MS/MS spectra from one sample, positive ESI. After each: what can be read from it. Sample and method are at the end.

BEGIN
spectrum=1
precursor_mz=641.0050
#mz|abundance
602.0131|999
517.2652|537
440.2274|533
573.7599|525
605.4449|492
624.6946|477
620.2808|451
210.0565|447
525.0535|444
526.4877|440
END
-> No annotation. Retention time: 926 s.

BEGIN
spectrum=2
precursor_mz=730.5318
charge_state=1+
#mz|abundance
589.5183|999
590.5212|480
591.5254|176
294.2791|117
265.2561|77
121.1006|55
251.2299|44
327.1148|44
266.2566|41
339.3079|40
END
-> Likely formula C40H76NO8P ([M+H]+, ion C40H77NO8P+). Likely class: Glycerophospholipids. Retention time: 863 s.
Peaks:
- 121.1006 C9H13+
- 294.2791 C19H36NO+
- 339.3079 C25H39+
- 589.5183 C38H69O4+

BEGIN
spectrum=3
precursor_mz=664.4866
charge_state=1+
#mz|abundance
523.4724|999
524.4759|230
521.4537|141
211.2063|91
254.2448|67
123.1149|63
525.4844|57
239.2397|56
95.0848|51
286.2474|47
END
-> Composition C35H71NO8P+; not identified further. Likely class: Glycerophospholipids. Retention time: 1144 s.
Peaks:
- 95.0848 C7H11+
- 211.2063 C14H27O+
- 239.2397 C16H31O+
- 523.4724 C33H63O4+

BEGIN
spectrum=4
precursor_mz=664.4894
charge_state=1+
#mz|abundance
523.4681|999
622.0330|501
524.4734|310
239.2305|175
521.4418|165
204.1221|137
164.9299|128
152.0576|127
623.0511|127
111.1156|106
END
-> phosphatidylethanolamine; PE 30:0; C35H70NO8P; [M+H]+. Only the total of carbons and double bonds is known. Retention time: 1120 s.
Peaks:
- 111.1156 C8H15+
- 204.1221 C9H18NO4+
- 523.4681 C33H63O4+

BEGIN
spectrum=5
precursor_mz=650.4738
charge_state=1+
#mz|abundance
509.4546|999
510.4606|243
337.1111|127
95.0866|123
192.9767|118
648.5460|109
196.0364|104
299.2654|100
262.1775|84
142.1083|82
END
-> Fragments are those of a phosphatidylethanolamine. Mass fits PE 29:0, C34H68NO8P, as [M+H]+. Retention time: 1170 s.
Peaks:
- 95.0866 C7H11+
- 196.0364 C5H11NO5P+
- 509.4546 C32H61O4+

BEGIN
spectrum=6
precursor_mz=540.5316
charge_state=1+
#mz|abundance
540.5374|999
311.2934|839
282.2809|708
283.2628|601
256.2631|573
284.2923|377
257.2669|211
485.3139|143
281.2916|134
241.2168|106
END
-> Composition C34H70NO3+; not identified further. Retention time: 695 s.
Peaks:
- 241.2168 C15H29O2+
- 256.2631 C16H34NO+
- 282.2809 C18H36NO+
- 283.2628 C18H35O2+
- 284.2923 C18H38NO+
- 311.2934 C20H39O2+
- 540.5374 precursor

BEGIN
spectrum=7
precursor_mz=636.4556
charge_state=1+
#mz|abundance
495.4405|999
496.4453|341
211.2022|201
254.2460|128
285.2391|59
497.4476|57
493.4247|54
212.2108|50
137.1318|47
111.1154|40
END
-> Likely formula C33H66NO8P ([M+H]+, ion C33H67NO8P+). Likely class: Glycerophospholipids. Retention time: 1146 s.
Peaks:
- 111.1154 C8H15+
- 137.1318 C10H17+
- 254.2460 C16H32NO+
- 285.2391 C17H33O3+
- 493.4247 C31H57O4+
- 495.4405 C31H59O4+

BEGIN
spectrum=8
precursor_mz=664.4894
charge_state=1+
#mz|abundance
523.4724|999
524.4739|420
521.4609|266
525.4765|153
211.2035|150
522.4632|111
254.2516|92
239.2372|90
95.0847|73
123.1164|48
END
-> Level 3: PE 30:0 | C35H70NO8P | [M+H]+. Retention time: 859 s.
Peaks:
- 95.0847 C7H11+
- 123.1164 C9H15+
- 211.2035 C14H27O+
- 239.2372 C16H31O+
- 521.4609 C33H61O4+
- 523.4724 C33H63O4+

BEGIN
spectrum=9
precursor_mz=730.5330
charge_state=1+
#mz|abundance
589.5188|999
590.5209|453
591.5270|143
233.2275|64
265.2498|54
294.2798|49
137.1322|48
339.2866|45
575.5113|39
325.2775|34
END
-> Composition C40H77NO8P+; not identified further. Likely class: Glycerophospholipids. Retention time: 1138 s.
Peaks:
- 137.1322 C10H17+
- 233.2275 C17H29+
- 265.2498 C18H33O+
- 294.2798 C19H36NO+
- 339.2866 C21H39O3+
- 589.5188 C38H69O4+

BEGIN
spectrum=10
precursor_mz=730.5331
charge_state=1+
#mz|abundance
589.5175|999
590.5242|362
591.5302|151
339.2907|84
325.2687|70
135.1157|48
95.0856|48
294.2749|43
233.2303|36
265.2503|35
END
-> Likely formula C40H76NO8P ([M+H]+, ion C40H77NO8P+). Likely class: Glycerophospholipids. Retention time: 1172 s.
Peaks:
- 95.0856 C7H11+
- 135.1157 C10H15+
- 339.2907 C21H39O3+
- 589.5175 C38H69O4+
- 590.5242 C34H73NO4P+

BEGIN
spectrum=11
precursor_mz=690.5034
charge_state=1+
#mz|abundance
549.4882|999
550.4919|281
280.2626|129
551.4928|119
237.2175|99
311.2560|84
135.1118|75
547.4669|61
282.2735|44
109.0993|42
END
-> phosphatidylethanolamine; PE 32:1; C37H72NO8P; [M+H]+. Retention time: 1120 s.
Peaks:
- 109.0993 C8H13+
- 280.2626 C18H34NO+
- 311.2560 C19H35O3+
- 549.4882 C35H65O4+

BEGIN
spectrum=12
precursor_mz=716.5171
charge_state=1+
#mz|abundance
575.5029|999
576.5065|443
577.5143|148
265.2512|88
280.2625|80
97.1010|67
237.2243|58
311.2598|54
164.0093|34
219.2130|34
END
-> Likely formula C39H74NO8P ([M+H]+, ion C39H75NO8P+). Likely class: Glycerophospholipids. Retention time: 1148 s.
Peaks:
- 97.1010 C7H13+
- 265.2512 C18H33O+
- 280.2625 C18H34NO+
- 311.2598 C19H35O3+
- 575.5029 C37H67O4+

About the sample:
Source given for the study: Colostethus panamansis
Acquired on: maXis
Sample metadata: setting: ventral skin; medium: R2A broth; extract: ethyl acetate
Study: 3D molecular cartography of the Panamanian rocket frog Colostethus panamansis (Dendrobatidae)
